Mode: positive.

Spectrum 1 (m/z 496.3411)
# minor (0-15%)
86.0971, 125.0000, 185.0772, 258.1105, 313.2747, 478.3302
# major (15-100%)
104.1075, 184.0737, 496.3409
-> lysophosphatidylcholine; LPC 16:0; C24H50NO7P; [M+H]+. Eluted at 7.0 min.
Peaks:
- m/z 496.3409 C24H51NO7P+ precursor
- m/z 478.3302 C24H49NO6P+ loss of H2O
- m/z 313.2747 C19H37O3+
- m/z 184.0737 C5H15NO4P+
- m/z 125.0000 C2H6O4P+
- m/z 104.1075 C5H14NO+
- m/z 86.0971 C5H12N+

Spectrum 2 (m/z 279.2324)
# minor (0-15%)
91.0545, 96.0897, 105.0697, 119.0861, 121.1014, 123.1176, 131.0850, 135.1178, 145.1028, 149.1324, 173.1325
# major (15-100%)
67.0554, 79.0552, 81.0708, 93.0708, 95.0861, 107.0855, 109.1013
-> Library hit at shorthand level: FA 18:3 | C18H30O2 | [M+H]+. Double-bond position and branching are not determined. Class: fatty acid. Eluted at 7.1 min.
Peaks:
- m/z 149.1324 C11H17+
- m/z 135.1178 C10H15+
- m/z 131.0850 C10H11+
- m/z 123.1176 C9H15+
- m/z 121.1014 C9H13+
- m/z 119.0861 C9H11+
- m/z 109.1013 C8H13+
- m/z 107.0855 C8H11+
- m/z 105.0697 C8H9+
- m/z 95.0861 C7H11+
- m/z 93.0708 C7H9+
- m/z 91.0545 C7H7+
- m/z 81.0708 C6H9+
- m/z 79.0552 C6H7+
- m/z 67.0554 C5H7+

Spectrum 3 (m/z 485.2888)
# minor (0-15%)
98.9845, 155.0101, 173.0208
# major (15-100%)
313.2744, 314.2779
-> LPG 16:0, C22H45O9P, [M+H]+ (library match). Compound class: lysophosphatidylglycerol. Eluted at 7.1 min.
Peaks:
- m/z 313.2744 C19H37O3+
- m/z 173.0208 C3H10O6P+
- m/z 155.0101 C3H8O5P+

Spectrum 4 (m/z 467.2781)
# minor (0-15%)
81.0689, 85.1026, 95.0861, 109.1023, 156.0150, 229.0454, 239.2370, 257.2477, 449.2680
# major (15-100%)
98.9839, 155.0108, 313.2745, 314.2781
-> The ion is C22H44O8P+. Class: Glycerophospholipids. Eluted at 7.1 min.
Peaks:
- m/z 313.2745 C19H37O3+
- m/z 257.2477 C16H33O2+
- m/z 239.2370 C16H31O+
- m/z 155.0108 C3H8O5P+
- m/z 109.1023 C8H13+
- m/z 98.9839 H4O4P+
- m/z 95.0861 C7H11+

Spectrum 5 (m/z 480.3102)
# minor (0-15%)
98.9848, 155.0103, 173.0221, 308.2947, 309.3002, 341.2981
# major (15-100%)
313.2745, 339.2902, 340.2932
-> LPE 18:1, C23H46NO7P, [M+H]+; lysophosphatidylethanolamine by its class-specific fragments. The chain is known only by its carbons and double bonds. Eluted at 7.1 min.
Peaks:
- m/z 339.2902 C21H39O3+
- m/z 313.2745 C19H37O3+
- m/z 308.2947 C20H38NO+
- m/z 173.0221 C3H10O6P+
- m/z 155.0103 C3H8O5P+
- m/z 98.9848 H4O4P+

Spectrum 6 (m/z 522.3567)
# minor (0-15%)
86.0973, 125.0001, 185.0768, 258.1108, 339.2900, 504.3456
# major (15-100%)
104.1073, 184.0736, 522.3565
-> LPC 18:1, C26H52NO7P, [M+H]+; lysophosphatidylcholine by its class-specific fragments. Eluted at 7.2 min.
Peaks:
- m/z 522.3565 C26H53NO7P+ precursor
- m/z 504.3456 C26H51NO6P+ loss of H2O
- m/z 339.2900 C21H39O3+
- m/z 184.0736 C5H15NO4P+
- m/z 125.0001 C2H6O4P+
- m/z 104.1073 C5H14NO+

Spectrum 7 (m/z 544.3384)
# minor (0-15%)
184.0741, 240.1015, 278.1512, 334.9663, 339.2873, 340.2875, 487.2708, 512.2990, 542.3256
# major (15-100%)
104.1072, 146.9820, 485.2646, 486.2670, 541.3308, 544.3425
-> Ion C26H52NNaO7P+, likely [M+Na]+ of C26H52NO7P; structure open. Class: Glycerophospholipids. Eluted at 7.2 min.
Peaks:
- m/z 544.3425 C26H52NNaO7P+ precursor
- m/z 485.2646 C23H43NaO7P+ loss of C3H9N
- m/z 339.2873 C19H40NaO3+
- m/z 146.9820 C2H5NaO4P+
- m/z 104.1072 C5H14NO+

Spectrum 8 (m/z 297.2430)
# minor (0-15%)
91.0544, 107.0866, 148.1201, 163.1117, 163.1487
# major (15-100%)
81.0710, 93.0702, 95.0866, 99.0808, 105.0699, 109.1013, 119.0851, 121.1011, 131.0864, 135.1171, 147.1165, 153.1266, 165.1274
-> The ion is C18H33O3+. Eluted at 7.6 min.
Peaks:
- m/z 165.1274 C11H17O+
- m/z 163.1487 C12H19+
- m/z 163.1117 C11H15O+
- m/z 147.1165 C11H15+
- m/z 135.1171 C10H15+
- m/z 131.0864 C10H11+
- m/z 121.1011 C9H13+
- m/z 119.0851 C9H11+
- m/z 109.1013 C8H13+
- m/z 107.0866 C8H11+
- m/z 105.0699 C8H9+
- m/z 99.0808 C6H11O+
- m/z 95.0866 C7H11+
- m/z 93.0702 C7H9+
- m/z 91.0544 C7H7+
- m/z 81.0710 C6H9+

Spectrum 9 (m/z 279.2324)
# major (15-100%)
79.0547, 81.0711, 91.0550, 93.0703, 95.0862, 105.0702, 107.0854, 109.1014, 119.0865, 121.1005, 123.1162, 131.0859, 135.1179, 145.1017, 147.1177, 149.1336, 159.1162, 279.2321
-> The ion is C18H31O2+. Eluted at 7.6 min.
Peaks:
- m/z 279.2321 C18H31O2+ precursor
- m/z 149.1336 C11H17+
- m/z 147.1177 C11H15+
- m/z 145.1017 C11H13+
- m/z 135.1179 C10H15+
- m/z 131.0859 C10H11+
- m/z 123.1162 C9H15+
- m/z 121.1005 C9H13+
- m/z 119.0865 C9H11+
- m/z 109.1014 C8H13+
- m/z 107.0854 C8H11+
- m/z 105.0702 C8H9+
- m/z 95.0862 C7H11+
- m/z 93.0703 C7H9+
- m/z 91.0550 C7H7+
- m/z 79.0547 C6H7+

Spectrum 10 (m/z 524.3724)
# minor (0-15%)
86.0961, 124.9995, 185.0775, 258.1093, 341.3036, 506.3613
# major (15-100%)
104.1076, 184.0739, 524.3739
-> Lipid: LPC 18:0 (C26H54NO7P, [M+H]+). Eluted at 7.7 min.
Peaks:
- m/z 524.3739 C26H55NO7P+ precursor
- m/z 506.3613 C26H53NO6P+ loss of H2O
- m/z 184.0739 C5H15NO4P+
- m/z 124.9995 C2H6O4P+
- m/z 104.1076 C5H14NO+

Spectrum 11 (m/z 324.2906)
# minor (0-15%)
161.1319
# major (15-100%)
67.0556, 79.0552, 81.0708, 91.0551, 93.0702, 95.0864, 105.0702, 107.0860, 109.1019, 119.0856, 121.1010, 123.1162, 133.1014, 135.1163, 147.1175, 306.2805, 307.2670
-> The ion is C20H38NO2+. Eluted at 7.7 min.
Peaks:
- m/z 306.2805 C20H36NO+ loss of H2O
- m/z 147.1175 C11H15+
- m/z 135.1163 C10H15+
- m/z 133.1014 C10H13+
- m/z 123.1162 C9H15+
- m/z 121.1010 C9H13+
- m/z 119.0856 C9H11+
- m/z 109.1019 C8H13+
- m/z 107.0860 C8H11+
- m/z 105.0702 C8H9+
- m/z 95.0864 C7H11+
- m/z 93.0702 C7H9+
- m/z 91.0551 C7H7+
- m/z 81.0708 C6H9+
- m/z 79.0552 C6H7+

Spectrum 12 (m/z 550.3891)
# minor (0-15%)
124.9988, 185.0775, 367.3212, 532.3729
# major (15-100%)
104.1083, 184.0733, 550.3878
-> [M+H]+ of LPC 20:1, C28H56NO7P (rule-based lipid annotation). Eluted at 7.8 min.
Peaks:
- m/z 550.3878 C28H57NO7P+ precursor
- m/z 367.3212 C23H43O3+
- m/z 184.0733 C5H15NO4P+

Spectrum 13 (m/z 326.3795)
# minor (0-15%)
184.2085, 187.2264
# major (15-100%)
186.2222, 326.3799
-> [M]+ of C22H48N: Didecyl-dimethylammonium, CCCCCCCCCC[N+](C)(C)CCCCCCCCCC, or an isomer much like it. Class: Organonitrogen compounds. Eluted at 8.0 min.
Peaks:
- m/z 326.3799 C22H48N+ precursor
- m/z 186.2222 C12H28N+
Ranked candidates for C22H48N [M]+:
- Didecyl-dimethylammonium, CCCCCCCCCC[N+](C)(C)CCCCCCCCCC (0.96)
- not listed (0.04)

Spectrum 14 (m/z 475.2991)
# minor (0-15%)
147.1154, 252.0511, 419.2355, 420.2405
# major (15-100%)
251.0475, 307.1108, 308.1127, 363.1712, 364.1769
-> Ion C28H44O4P+, likely [M+H]+ of C28H43O4P; structure open. Eluted at 8.3 min.
Peaks:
- m/z 419.2355 C24H36O4P+ loss of C4H8
- m/z 363.1712 C20H28O4P+
- m/z 307.1108 C16H20O4P+
- m/z 251.0475 C12H12O4P+
Ranked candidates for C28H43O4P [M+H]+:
- bis(2,4-ditert-butylphenyl) hydrogen phosphate, CC(C)(C)c1ccc(OP(=O)(O)Oc2ccc(C(C)(C)C)cc2C(C)(C)C)c(C(C)(C)C)c1 (0.30)
- bis(2,6-ditert-butylphenyl) hydrogen phosphate, CC(C)(C)c1cccc(C(C)(C)C)c1OP(=O)(O)Oc1c(C(C)(C)C)cccc1C(C)(C)C (0.07)
- CC(C)(C)CC(C)(C)c1ccc(OP(=O)(O)Oc2ccc(C(C)(C)CC(C)(C)C)cc2)cc1 (0.04)
- bis(3,5-ditert-butylphenyl) hydrogen phosphate, CC(C)(C)c1cc(OP(=O)(O)Oc2cc(C(C)(C)C)cc(C(C)(C)C)c2)cc(C(C)(C)C)c1 (0.03)
- not listed (0.56)

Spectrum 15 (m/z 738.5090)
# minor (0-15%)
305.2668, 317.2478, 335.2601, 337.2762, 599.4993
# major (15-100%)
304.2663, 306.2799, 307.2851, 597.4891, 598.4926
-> phosphatidylethanolamine; PE 36:5; C41H72NO8P; [M+H]+. Eluted at 9.1 min.
Peaks:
- m/z 597.4891 C39H65O4+
- m/z 337.2762 C21H37O3+
- m/z 335.2601 C21H35O3+
- m/z 317.2478 C21H33O2+
- m/z 306.2799 C20H36NO+

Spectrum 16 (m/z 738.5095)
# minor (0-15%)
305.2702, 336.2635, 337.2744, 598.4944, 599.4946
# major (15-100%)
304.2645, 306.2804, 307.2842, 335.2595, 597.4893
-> Ion C41H73NO8P+, likely [M+H]+ of C41H72NO8P; structure open. Eluted at 9.2 min.
Peaks:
- m/z 597.4893 C39H65O4+
- m/z 337.2744 C21H37O3+
- m/z 335.2595 C21H35O3+
- m/z 306.2804 C20H36NO+
- m/z 304.2645 C20H34NO+

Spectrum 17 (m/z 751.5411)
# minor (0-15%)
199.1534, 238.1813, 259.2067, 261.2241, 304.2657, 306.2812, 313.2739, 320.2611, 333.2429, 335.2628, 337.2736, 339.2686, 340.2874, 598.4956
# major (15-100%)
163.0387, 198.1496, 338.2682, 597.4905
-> No confident match or formula. Eluted at 9.2 min.

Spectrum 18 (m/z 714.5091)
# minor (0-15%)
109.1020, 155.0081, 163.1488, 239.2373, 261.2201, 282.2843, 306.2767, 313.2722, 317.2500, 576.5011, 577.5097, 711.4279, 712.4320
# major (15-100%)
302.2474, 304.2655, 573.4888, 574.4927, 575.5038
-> [M+H]+ of PE 34:3, C39H72NO8P (rule-based lipid annotation). Eluted at 9.5 min.
Peaks:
- m/z 576.5011 C36H66NO4+
- m/z 575.5038 C37H67O4+
- m/z 573.4888 C37H65O4+
- m/z 317.2500 C21H33O2+
- m/z 304.2655 C20H34NO+
- m/z 302.2474 C20H32NO+
- m/z 239.2373 C16H31O+
- m/z 163.1488 C12H19+
- m/z 109.1020 C8H13+

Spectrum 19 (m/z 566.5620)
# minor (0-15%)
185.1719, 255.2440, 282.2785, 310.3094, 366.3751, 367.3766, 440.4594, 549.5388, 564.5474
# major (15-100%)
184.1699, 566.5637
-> Ion C35H72N3O2+, likely [M+H]+ of C35H71N3O2; structure open. Class: Fatty Acyls. Eluted at 9.7 min.
Peaks:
- m/z 566.5637 C35H72N3O2+ precursor
- m/z 440.4594 C27H58N3O+
- m/z 366.3751 C24H48NO+
- m/z 310.3094 C20H40NO+
- m/z 255.2440 C15H31N2O+
- m/z 184.1699 C11H22NO+
Ranked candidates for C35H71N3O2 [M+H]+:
- CCCCCCCCCCCCCCCCCCCC(=O)NCCCCNCCCNC(=O)CCCCCCC (in silico) (0.14)
- not listed (0.86)

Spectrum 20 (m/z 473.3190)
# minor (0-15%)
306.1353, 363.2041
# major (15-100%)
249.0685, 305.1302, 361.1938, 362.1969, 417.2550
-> Ion C29H46O3P+, likely [M+H]+ of C29H45O3P; structure open. Eluted at 9.8 min.
Peaks:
- m/z 417.2550 C25H38O3P+ loss of C4H8
- m/z 361.1938 C21H30O3P+
- m/z 305.1302 C17H22O3P+
- m/z 249.0685 C13H14O3P+
Ranked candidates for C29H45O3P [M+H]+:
- CC(C)(C)c1ccc(OP(C)(=O)Oc2ccc(C(C)(C)C)cc2C(C)(C)C)c(C(C)(C)C)c1 (0.25)
- bis(2,4-ditert-butylphenyl) methyl phosphite, COP(Oc1ccc(C(C)(C)C)cc1C(C)(C)C)Oc1ccc(C(C)(C)C)cc1C(C)(C)C (0.14)
- Cc1cc(C(C)(C)C)c(OP(O)Oc2ccc(C(C)(C)C)cc2C(C)(C)C)c(C(C)(C)C)c1 (0.11)
- not listed (0.50)

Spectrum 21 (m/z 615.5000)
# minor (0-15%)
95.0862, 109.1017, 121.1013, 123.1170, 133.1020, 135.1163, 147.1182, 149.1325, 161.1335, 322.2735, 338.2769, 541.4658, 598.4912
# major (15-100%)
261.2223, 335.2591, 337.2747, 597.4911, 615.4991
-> Tentative composition C39H67O5+. Eluted at 10.0 min.
Peaks:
- m/z 615.4991 C39H67O5+ precursor
- m/z 597.4911 C39H65O4+ loss of H2O
- m/z 541.4658 C36H61O3+ loss of C3H6O2
- m/z 337.2747 C21H37O3+
- m/z 335.2591 C21H35O3+
- m/z 261.2223 C18H29O+
- m/z 161.1335 C12H17+
- m/z 149.1325 C11H17+
- m/z 147.1182 C11H15+
- m/z 135.1163 C10H15+
- m/z 133.1020 C10H13+
- m/z 123.1170 C9H15+
- m/z 121.1013 C9H13+
- m/z 109.1017 C8H13+
- m/z 95.0862 C7H11+

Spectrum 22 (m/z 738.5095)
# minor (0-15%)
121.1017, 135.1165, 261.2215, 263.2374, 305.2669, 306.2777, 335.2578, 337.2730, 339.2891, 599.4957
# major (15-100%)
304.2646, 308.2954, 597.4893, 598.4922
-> [M+H]+ of PE 36:5, C41H72NO8P (rule-based lipid annotation). Eluted at 10.1 min.
Peaks:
- m/z 597.4893 C39H65O4+
- m/z 339.2891 C21H39O3+
- m/z 335.2578 C21H35O3+
- m/z 308.2954 C20H38NO+
- m/z 304.2646 C20H34NO+
- m/z 263.2374 C18H31O+

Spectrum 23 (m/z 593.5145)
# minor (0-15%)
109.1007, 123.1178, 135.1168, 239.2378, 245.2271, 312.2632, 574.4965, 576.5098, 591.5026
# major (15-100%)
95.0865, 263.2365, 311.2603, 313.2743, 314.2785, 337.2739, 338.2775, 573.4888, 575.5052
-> Ion C37H69O5+, likely [M+H]+ of C37H68O5; structure open. Class: Glycerolipids. Eluted at 10.2 min.
Peaks:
- m/z 575.5052 C37H67O4+ loss of H2O
- m/z 337.2739 C21H37O3+
- m/z 313.2743 C19H37O3+
- m/z 311.2603 C19H35O3+
- m/z 263.2365 C18H31O+
- m/z 245.2271 C18H29+
- m/z 239.2378 C16H31O+
- m/z 135.1168 C10H15+
- m/z 123.1178 C9H15+
- m/z 109.1007 C8H13+
- m/z 95.0865 C7H11+

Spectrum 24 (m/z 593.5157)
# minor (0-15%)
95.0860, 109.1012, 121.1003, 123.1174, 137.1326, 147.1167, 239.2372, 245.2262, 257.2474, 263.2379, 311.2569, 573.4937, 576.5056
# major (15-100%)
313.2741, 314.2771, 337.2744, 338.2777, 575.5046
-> Ion C37H69O5+, likely [M+H]+ of C37H68O5; structure open. Class: Glycerolipids. Eluted at 10.2 min.
Peaks:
- m/z 575.5046 C37H67O4+ loss of H2O
- m/z 337.2744 C21H37O3+
- m/z 313.2741 C19H37O3+
- m/z 263.2379 C18H31O+
- m/z 257.2474 C16H33O2+
- m/z 245.2262 C18H29+
- m/z 239.2372 C16H31O+
- m/z 123.1174 C9H15+
- m/z 109.1012 C8H13+
- m/z 95.0860 C7H11+

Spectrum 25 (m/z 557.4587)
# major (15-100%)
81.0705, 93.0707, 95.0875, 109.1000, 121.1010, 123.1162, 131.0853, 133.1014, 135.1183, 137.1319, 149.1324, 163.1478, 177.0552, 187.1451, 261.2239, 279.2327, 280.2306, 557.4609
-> The ion is C36H61O4+. Class: Fatty Acyls. Eluted at 10.3 min.
Peaks:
- m/z 557.4609 C36H61O4+ precursor
- m/z 279.2327 C18H31O2+
- m/z 177.0552 C10H9O3+
- m/z 163.1478 C12H19+
- m/z 149.1324 C11H17+
- m/z 137.1319 C10H17+
- m/z 133.1014 C10H13+
- m/z 131.0853 C10H11+
- m/z 123.1162 C9H15+
- m/z 121.1010 C9H13+
- m/z 93.0707 C7H9+
- m/z 81.0705 C6H9+

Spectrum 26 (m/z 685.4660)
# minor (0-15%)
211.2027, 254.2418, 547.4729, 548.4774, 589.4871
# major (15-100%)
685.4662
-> Ion C39H66NaO8+, likely [M+Na]+ of C39H66O8; structure open. Class: Cinnamic acids and derivatives. This ion alone may not settle the call. Eluted at 10.4 min.
Peaks:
- m/z 685.4662 C39H66NaO8+ precursor
- m/z 589.4871 C37H65O5+ loss of C2HNaO3

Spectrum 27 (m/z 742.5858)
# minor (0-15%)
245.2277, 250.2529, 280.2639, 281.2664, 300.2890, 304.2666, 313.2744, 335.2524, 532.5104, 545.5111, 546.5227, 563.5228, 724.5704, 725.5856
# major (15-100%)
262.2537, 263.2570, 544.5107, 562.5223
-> Ion C42H80NO9+, likely [M+H]+ of C42H79NO9; structure open. Eluted at 10.5 min.
Peaks:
- m/z 724.5704 C42H78NO8+ loss of H2O
- m/z 562.5223 C36H68NO3+
- m/z 546.5227 C36H68NO2+
- m/z 544.5107 C36H66NO2+
- m/z 532.5104 C35H66NO2+
- m/z 313.2744 C19H37O3+
- m/z 300.2890 C18H38NO2+
- m/z 280.2639 C18H34NO+
- m/z 262.2537 C18H32N+
- m/z 250.2529 C17H32N+

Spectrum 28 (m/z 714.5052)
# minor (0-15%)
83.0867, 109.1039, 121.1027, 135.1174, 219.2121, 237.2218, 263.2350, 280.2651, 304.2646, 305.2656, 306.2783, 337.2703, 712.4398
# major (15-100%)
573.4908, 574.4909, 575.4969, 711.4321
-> PE 34:3, C39H72NO8P, [M+H]+; phosphatidylethanolamine by its class-specific fragments. Eluted at 10.6 min.
Peaks:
- m/z 573.4908 C37H65O4+
- m/z 306.2783 C20H36NO+
- m/z 304.2646 C20H34NO+
- m/z 237.2218 C16H29O+
- m/z 219.2121 C16H27+
- m/z 135.1174 C10H15+

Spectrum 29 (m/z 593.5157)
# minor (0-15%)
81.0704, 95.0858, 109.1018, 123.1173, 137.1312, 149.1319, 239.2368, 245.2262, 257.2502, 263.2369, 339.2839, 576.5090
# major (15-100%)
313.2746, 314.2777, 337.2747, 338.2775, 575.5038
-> Ion C37H69O5+, likely [M+H]+ of C37H68O5; structure open. Class: Glycerolipids. Eluted at 10.6 min.
Peaks:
- m/z 575.5038 C37H67O4+ loss of H2O
- m/z 337.2747 C21H37O3+
- m/z 313.2746 C19H37O3+
- m/z 263.2369 C18H31O+
- m/z 245.2262 C18H29+
- m/z 239.2368 C16H31O+
- m/z 123.1173 C9H15+
- m/z 109.1018 C8H13+
- m/z 95.0858 C7H11+

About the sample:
Source given for the study: food metagenome
Acquired on: maXis
Extract: ethanol-water
Material: food
Method: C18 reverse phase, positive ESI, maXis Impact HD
Data set: GFOP - Food - Plate1-26;28
Keywords: Food, Global FoodOmics, GFOP, Beverage
